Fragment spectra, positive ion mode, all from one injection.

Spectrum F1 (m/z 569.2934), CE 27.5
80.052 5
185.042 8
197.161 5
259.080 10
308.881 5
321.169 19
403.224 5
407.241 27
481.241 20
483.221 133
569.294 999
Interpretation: Ion C27H46NaO11+, likely [M+Na]+ of C27H46O11; structure open. Estimated probability 0.97.
Peaks:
m/z 185.042 C6H10NaO5+
m/z 259.080 C9H16NaO7+
m/z 321.169 C18H25O5+
m/z 407.241 C21H36NaO6+
m/z 481.241 C23H38NaO9+
m/z 483.221 C22H36NaO10+
m/z 569.294 C27H46NaO11+ precursor

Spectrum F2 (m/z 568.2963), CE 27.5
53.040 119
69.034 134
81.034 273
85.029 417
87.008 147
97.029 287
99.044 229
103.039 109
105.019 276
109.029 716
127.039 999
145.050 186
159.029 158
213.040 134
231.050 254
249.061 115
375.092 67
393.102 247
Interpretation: Ion C25H46NO13+, likely [M+NH4]+ of C25H42O13; structure open. Estimated probability 0.98.
Peaks:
m/z 53.040 C4H5+
m/z 69.034 C4H5O+
m/z 81.034 C5H5O+
m/z 85.029 C4H5O2+
m/z 87.008 C3H3O3+
m/z 97.029 C5H5O2+
m/z 99.044 C5H7O2+
m/z 103.039 C4H7O3+
m/z 105.019 C3H5O4+
m/z 109.029 C6H5O2+
m/z 127.039 C6H7O3+
m/z 145.050 C6H9O4+
m/z 159.029 C6H7O5+
m/z 213.040 C9H9O6+
m/z 231.050 C9H11O7+
m/z 249.061 C9H13O8+

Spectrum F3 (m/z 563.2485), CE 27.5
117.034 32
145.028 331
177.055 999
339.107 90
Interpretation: The ion is C29H39O11+. Estimated probability 1.00.
Peaks:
m/z 145.028 C9H5O2+
m/z 177.055 C10H9O3+
m/z 339.107 C16H19O8+

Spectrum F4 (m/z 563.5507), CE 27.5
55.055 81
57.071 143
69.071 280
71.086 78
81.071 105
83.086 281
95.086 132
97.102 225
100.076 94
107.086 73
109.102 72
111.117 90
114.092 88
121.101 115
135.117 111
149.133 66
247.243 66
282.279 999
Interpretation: The ion is C36H71N2O2+. Estimated probability 1.00.
Peaks:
m/z 55.055 C4H7+
m/z 57.071 C4H9+
m/z 69.071 C5H9+
m/z 71.086 C5H11+
m/z 81.071 C6H9+
m/z 83.086 C6H11+
m/z 95.086 C7H11+
m/z 97.102 C7H13+
m/z 100.076 C5H10NO+
m/z 107.086 C8H11+
m/z 109.102 C8H13+
m/z 111.117 C8H15+
m/z 114.092 C6H12NO+
m/z 121.101 C9H13+
m/z 135.117 C10H15+
m/z 149.133 C11H17+
m/z 247.243 C18H31+
m/z 282.279 C18H36NO+

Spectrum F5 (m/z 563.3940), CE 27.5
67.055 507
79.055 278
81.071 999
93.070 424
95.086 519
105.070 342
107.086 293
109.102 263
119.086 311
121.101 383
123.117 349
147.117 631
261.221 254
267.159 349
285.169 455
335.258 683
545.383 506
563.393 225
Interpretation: The ion is C33H55O7+. Estimated probability 0.98.
Peaks:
m/z 67.055 C5H7+
m/z 79.055 C6H7+
m/z 81.071 C6H9+
m/z 93.070 C7H9+
m/z 95.086 C7H11+
m/z 105.070 C8H9+
m/z 107.086 C8H11+
m/z 109.102 C8H13+
m/z 119.086 C9H11+
m/z 121.101 C9H13+
m/z 123.117 C9H15+
m/z 147.117 C11H15+
m/z 261.221 C18H29O+
m/z 267.159 C15H23O4+
m/z 285.169 C15H25O5+
m/z 335.258 C21H35O3+
m/z 545.383 C33H53O6+
m/z 563.393 C33H55O7+ precursor

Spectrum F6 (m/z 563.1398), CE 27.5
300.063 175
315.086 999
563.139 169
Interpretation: Ion C26H27O14+, likely [M+H]+ of C26H26O14; structure open. Class: Isoflavonoids. Estimated probability 1.00.
Peaks:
m/z 300.063 C16H12O6+•
m/z 315.086 C17H15O6+
m/z 563.139 C26H27O14+ precursor

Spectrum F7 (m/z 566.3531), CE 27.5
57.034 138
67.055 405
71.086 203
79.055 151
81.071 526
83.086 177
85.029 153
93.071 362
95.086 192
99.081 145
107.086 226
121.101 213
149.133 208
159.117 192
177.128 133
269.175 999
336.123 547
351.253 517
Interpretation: Ion C27H52NO11+, likely [M+NH4]+ of C27H48O11; structure open. Estimated probability 0.95.
Peaks:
m/z 57.034 C3H5O+
m/z 67.055 C5H7+
m/z 71.086 C5H11+
m/z 79.055 C6H7+
m/z 81.071 C6H9+
m/z 83.086 C6H11+
m/z 85.029 C4H5O2+
m/z 93.071 C7H9+
m/z 95.086 C7H11+
m/z 99.081 C6H11O+
m/z 107.086 C8H11+
m/z 121.101 C9H13+
m/z 149.133 C11H17+
m/z 159.117 C12H15+
m/z 177.128 C12H17O+
m/z 269.175 C15H25O4+

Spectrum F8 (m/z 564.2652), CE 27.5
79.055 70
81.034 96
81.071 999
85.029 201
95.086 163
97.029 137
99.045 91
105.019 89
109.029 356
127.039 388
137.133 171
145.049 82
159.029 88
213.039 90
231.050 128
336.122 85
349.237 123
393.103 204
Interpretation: Ion C25H42NO13+, likely [M+NH4]+ of C25H38O13; structure open. Estimated probability 0.97.
Peaks:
m/z 79.055 C6H7+
m/z 81.034 C5H5O+
m/z 81.071 C6H9+
m/z 85.029 C4H5O2+
m/z 95.086 C7H11+
m/z 97.029 C5H5O2+
m/z 99.045 C5H7O2+
m/z 105.019 C3H5O4+
m/z 109.029 C6H5O2+
m/z 127.039 C6H7O3+
m/z 137.133 C10H17+
m/z 145.049 C6H9O4+
m/z 159.029 C6H7O5+
m/z 213.039 C9H9O6+
m/z 231.050 C9H11O7+
m/z 349.237 C21H33O4+
m/z 393.103 C15H21O12+

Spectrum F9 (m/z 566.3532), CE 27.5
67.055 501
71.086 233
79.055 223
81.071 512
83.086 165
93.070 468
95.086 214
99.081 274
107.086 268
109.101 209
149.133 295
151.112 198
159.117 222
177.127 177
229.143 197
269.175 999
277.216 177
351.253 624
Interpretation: Ion C27H52NO11+, likely [M+NH4]+ of C27H48O11; structure open. Estimated probability 0.95.
Peaks:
m/z 67.055 C5H7+
m/z 71.086 C5H11+
m/z 79.055 C6H7+
m/z 81.071 C6H9+
m/z 83.086 C6H11+
m/z 93.070 C7H9+
m/z 95.086 C7H11+
m/z 99.081 C6H11O+
m/z 107.086 C8H11+
m/z 109.101 C8H13+
m/z 149.133 C11H17+
m/z 151.112 C10H15O+
m/z 159.117 C12H15+
m/z 177.127 C12H17O+
m/z 229.143 C12H21O4+
m/z 269.175 C15H25O4+
m/z 277.216 C18H29O2+

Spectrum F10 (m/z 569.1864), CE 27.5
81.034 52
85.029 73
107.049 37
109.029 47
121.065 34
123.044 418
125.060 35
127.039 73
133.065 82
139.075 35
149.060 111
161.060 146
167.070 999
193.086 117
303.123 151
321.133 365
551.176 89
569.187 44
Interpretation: The ion is C26H33O14+. Estimated probability 0.99.
Peaks:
m/z 81.034 C5H5O+
m/z 85.029 C4H5O2+
m/z 109.029 C6H5O2+
m/z 123.044 C7H7O2+
m/z 127.039 C6H7O3+
m/z 133.065 C9H9O+
m/z 149.060 C9H9O2+
m/z 161.060 C10H9O2+
m/z 167.070 C9H11O3+
m/z 193.086 C11H13O3+
m/z 303.123 C17H19O5+
m/z 321.133 C17H21O6+
m/z 551.176 C26H31O13+
m/z 569.187 C26H33O14+ precursor

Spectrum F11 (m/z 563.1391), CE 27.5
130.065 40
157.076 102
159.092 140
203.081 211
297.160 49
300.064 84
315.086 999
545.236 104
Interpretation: Ion C26H27O14+, likely [M+H]+ of C26H26O14; structure open. Estimated probability 0.94.
Peaks:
m/z 315.086 C17H15O6+

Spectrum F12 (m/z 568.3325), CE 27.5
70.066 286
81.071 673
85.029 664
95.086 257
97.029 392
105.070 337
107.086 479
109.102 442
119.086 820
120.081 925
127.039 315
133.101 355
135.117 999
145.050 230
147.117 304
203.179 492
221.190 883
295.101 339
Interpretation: The ion is C26H50NO12+. Estimated probability 0.98.
Peaks:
m/z 81.071 C6H9+
m/z 85.029 C4H5O2+
m/z 95.086 C7H11+
m/z 97.029 C5H5O2+
m/z 105.070 C8H9+
m/z 107.086 C8H11+
m/z 109.102 C8H13+
m/z 119.086 C9H11+
m/z 127.039 C6H7O3+
m/z 133.101 C10H13+
m/z 135.117 C10H15+
m/z 145.050 C6H9O4+
m/z 147.117 C11H15+
m/z 203.179 C15H23+
m/z 221.190 C15H25O+

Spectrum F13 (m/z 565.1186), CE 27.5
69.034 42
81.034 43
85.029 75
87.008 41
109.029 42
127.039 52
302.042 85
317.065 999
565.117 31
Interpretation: Isorhamnetin 3-(6''-malonylglucoside), COc1cc(-c2oc3cc(O)cc(O)c3c(=O)c2OC2OC(COC(=O)CC(=O)O)C(O)C(O)C2O)ccc1O or a close isomer (C25H24O15, [M+H]+). Estimated probability 0.92.
Peaks:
m/z 69.034 C4H5O+
m/z 81.034 C5H5O+
m/z 85.029 C4H5O2+
m/z 87.008 C3H3O3+
m/z 109.029 C6H5O2+
m/z 127.039 C6H7O3+
m/z 317.065 C16H13O7+
m/z 565.117 C25H25O15+ precursor
Chance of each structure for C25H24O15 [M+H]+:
Isorhamnetin 3-(6''-malonylglucoside), COc1cc(-c2oc3cc(O)cc(O)c3c(=O)c2OC2OC(COC(=O)CC(=O)O)C(O)C(O)C2O)ccc1O, p=49%
not listed, p=51%

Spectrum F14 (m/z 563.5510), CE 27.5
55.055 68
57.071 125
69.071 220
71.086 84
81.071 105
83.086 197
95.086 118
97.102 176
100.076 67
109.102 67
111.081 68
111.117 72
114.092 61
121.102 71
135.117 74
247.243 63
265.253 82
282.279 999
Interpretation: The ion is C36H71N2O2+. Estimated probability 1.00.
Peaks:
m/z 55.055 C4H7+
m/z 57.071 C4H9+
m/z 69.071 C5H9+
m/z 71.086 C5H11+
m/z 81.071 C6H9+
m/z 83.086 C6H11+
m/z 95.086 C7H11+
m/z 97.102 C7H13+
m/z 100.076 C5H10NO+
m/z 109.102 C8H13+
m/z 111.081 C7H11O+
m/z 111.117 C8H15+
m/z 114.092 C6H12NO+
m/z 121.102 C9H13+
m/z 135.117 C10H15+
m/z 247.243 C18H31+
m/z 265.253 C18H33O+
m/z 282.279 C18H36NO+

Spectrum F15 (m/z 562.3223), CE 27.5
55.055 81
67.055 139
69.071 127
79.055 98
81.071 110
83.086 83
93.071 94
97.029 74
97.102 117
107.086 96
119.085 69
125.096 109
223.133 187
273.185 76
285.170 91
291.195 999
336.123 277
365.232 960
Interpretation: Ion C27H48NO11+, likely [M+NH4]+ of C27H44O11; structure open. Estimated probability 0.93.
Peaks:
m/z 55.055 C4H7+
m/z 67.055 C5H7+
m/z 69.071 C5H9+
m/z 79.055 C6H7+
m/z 81.071 C6H9+
m/z 83.086 C6H11+
m/z 93.071 C7H9+
m/z 97.029 C5H5O2+
m/z 97.102 C7H13+
m/z 107.086 C8H11+
m/z 119.085 C9H11+
m/z 125.096 C8H13O+
m/z 223.133 C13H19O3+
m/z 273.185 C18H25O2+
m/z 285.170 C15H25O5+
m/z 291.195 C18H27O3+
m/z 365.232 C21H33O5+

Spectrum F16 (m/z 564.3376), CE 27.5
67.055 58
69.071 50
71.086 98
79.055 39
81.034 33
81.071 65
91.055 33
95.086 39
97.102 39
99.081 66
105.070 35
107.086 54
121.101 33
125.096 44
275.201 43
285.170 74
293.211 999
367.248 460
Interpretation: Ion C27H50NO11+, likely [M+NH4]+ of C27H46O11; structure open. Estimated probability 0.97.
Peaks:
m/z 67.055 C5H7+
m/z 69.071 C5H9+
m/z 71.086 C5H11+
m/z 81.071 C6H9+
m/z 99.081 C6H11O+
m/z 107.086 C8H11+
m/z 125.096 C8H13O+
m/z 275.201 C18H27O2+
m/z 285.170 C15H25O5+
m/z 293.211 C18H29O3+
m/z 367.248 C21H35O5+

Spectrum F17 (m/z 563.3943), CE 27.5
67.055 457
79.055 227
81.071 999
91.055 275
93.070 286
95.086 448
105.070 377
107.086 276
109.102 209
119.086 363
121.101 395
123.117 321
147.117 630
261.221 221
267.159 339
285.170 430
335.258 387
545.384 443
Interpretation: The ion is C33H55O7+. Estimated probability 0.98.
Peaks:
m/z 67.055 C5H7+
m/z 79.055 C6H7+
m/z 81.071 C6H9+
m/z 91.055 C7H7+
m/z 93.070 C7H9+
m/z 95.086 C7H11+
m/z 105.070 C8H9+
m/z 107.086 C8H11+
m/z 109.102 C8H13+
m/z 119.086 C9H11+
m/z 121.101 C9H13+
m/z 123.117 C9H15+
m/z 147.117 C11H15+
m/z 261.221 C18H29O+
m/z 267.159 C15H23O4+
m/z 285.170 C15H25O5+
m/z 335.258 C21H35O3+
m/z 545.384 C33H53O6+

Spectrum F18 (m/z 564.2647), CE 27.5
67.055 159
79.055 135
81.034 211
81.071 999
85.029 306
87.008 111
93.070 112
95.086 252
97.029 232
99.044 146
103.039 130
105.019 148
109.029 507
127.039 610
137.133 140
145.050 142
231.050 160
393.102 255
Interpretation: Ion C25H42NO13+, likely [M+NH4]+ of C25H38O13; structure open. Estimated probability 0.96.
Peaks:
m/z 67.055 C5H7+
m/z 79.055 C6H7+
m/z 81.034 C5H5O+
m/z 81.071 C6H9+
m/z 85.029 C4H5O2+
m/z 87.008 C3H3O3+
m/z 93.070 C7H9+
m/z 95.086 C7H11+
m/z 97.029 C5H5O2+
m/z 99.044 C5H7O2+
m/z 103.039 C4H7O3+
m/z 105.019 C3H5O4+
m/z 109.029 C6H5O2+
m/z 127.039 C6H7O3+
m/z 137.133 C10H17+
m/z 145.050 C6H9O4+
m/z 231.050 C9H11O7+

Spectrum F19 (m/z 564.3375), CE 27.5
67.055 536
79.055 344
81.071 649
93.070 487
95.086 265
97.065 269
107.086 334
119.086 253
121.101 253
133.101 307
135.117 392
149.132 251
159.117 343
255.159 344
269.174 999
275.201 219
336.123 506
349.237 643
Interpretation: Ion C27H50NO11+, likely [M+NH4]+ of C27H46O11; structure open. Estimated probability 0.94.
Peaks:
m/z 67.055 C5H7+
m/z 79.055 C6H7+
m/z 81.071 C6H9+
m/z 93.070 C7H9+
m/z 95.086 C7H11+
m/z 97.065 C6H9O+
m/z 107.086 C8H11+
m/z 119.086 C9H11+
m/z 121.101 C9H13+
m/z 133.101 C10H13+
m/z 135.117 C10H15+
m/z 149.132 C11H17+
m/z 159.117 C12H15+
m/z 255.159 C14H23O4+
m/z 269.174 C15H25O4+
m/z 275.201 C18H27O2+

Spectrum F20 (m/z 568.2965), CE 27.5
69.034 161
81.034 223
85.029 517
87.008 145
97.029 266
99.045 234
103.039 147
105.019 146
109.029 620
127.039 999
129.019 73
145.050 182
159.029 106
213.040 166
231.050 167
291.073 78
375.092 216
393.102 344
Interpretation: Ion C25H46NO13+, likely [M+NH4]+ of C25H42O13; structure open. Estimated probability 0.98.
Peaks:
m/z 69.034 C4H5O+
m/z 81.034 C5H5O+
m/z 85.029 C4H5O2+
m/z 87.008 C3H3O3+
m/z 97.029 C5H5O2+
m/z 99.045 C5H7O2+
m/z 103.039 C4H7O3+
m/z 105.019 C3H5O4+
m/z 109.029 C6H5O2+
m/z 127.039 C6H7O3+
m/z 129.019 C5H5O4+
m/z 145.050 C6H9O4+
m/z 159.029 C6H7O5+
m/z 213.040 C9H9O6+
m/z 231.050 C9H11O7+
m/z 291.073 C11H15O9+

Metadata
Source given for the study: Astragalus membranaceus
MS platform: Q Exactive
Dataset: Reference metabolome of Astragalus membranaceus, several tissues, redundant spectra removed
